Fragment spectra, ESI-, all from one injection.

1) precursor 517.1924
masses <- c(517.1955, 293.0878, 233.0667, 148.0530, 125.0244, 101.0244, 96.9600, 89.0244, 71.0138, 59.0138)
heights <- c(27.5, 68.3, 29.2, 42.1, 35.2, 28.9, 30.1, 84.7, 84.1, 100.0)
Composition C23H33O13-; not identified further. Confidence 1.00. CE 27.5.
Peaks:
- m/z 59.0138 C2H3O2-
- m/z 71.0138 C3H3O2-
- m/z 89.0244 C3H5O3-
- m/z 101.0244 C4H5O3-
- m/z 125.0244 C6H5O3-
- m/z 148.0530 C9H8O2-•
- m/z 233.0667 C9H13O7-
- m/z 293.0878 C11H17O9-
- m/z 517.1955 C23H33O13- (precursor)

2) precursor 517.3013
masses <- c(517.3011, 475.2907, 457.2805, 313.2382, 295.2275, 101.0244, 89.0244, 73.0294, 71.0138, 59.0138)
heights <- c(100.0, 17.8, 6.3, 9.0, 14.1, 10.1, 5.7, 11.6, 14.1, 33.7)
Composition C26H45O10-; not identified further. Class: Fatty Acyls. Confidence 0.99. CE 27.5.
Peaks:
- m/z 59.0138 C2H3O2-
- m/z 71.0138 C3H3O2-
- m/z 73.0294 C3H5O2-
- m/z 89.0244 C3H5O3-
- m/z 101.0244 C4H5O3-
- m/z 295.2275 C18H31O3-
- m/z 313.2382 C18H33O4-
- m/z 457.2805 C24H41O8- loss of C2H4O2
- m/z 475.2907 C24H43O9- loss of C2H2O
- m/z 517.3011 C26H45O10- (precursor)

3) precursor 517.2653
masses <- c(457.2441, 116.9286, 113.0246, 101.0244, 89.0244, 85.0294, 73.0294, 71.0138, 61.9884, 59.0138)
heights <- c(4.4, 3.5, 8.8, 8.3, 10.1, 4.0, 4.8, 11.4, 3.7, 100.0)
Composition C25H41O11-; not identified further. Confidence 0.96. CE 27.5.
Peaks:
- m/z 59.0138 C2H3O2-
- m/z 71.0138 C3H3O2-
- m/z 73.0294 C3H5O2-
- m/z 85.0294 C4H5O2-
- m/z 89.0244 C3H5O3-
- m/z 101.0244 C4H5O3-
- m/z 113.0246 C5H5O3-
- m/z 457.2441 C23H37O9- loss of C2H4O2

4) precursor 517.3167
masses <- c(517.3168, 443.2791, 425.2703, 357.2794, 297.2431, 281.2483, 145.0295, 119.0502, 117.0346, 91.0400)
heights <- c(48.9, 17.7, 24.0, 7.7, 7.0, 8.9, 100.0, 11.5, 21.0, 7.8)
Composition C30H45O7-; not identified further. Confidence 1.00. CE 27.5.
Peaks:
- m/z 91.0400 C3H7O3-
- m/z 117.0346 C8H5O-
- m/z 119.0502 C8H7O-
- m/z 145.0295 C9H5O2-
- m/z 281.2483 C18H33O2-
- m/z 297.2431 C18H33O3-
- m/z 357.2794 C24H37O2-
- m/z 425.2703 C27H37O4- loss of C3H8O3
- m/z 443.2791 C27H39O5- loss of C3H6O2
- m/z 517.3168 C30H45O7- (precursor)

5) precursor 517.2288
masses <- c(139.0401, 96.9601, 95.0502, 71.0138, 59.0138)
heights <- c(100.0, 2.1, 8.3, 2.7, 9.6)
Best ion formula, uncertain: C24H37O12-. Confidence 0.82. CE 27.5.
Peaks:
- m/z 59.0138 C2H3O2-
- m/z 95.0502 C6H7O-
- m/z 139.0401 C7H7O3-

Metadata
Study organism: Stemona japonica
MS platform: Q Exactive
Dataset: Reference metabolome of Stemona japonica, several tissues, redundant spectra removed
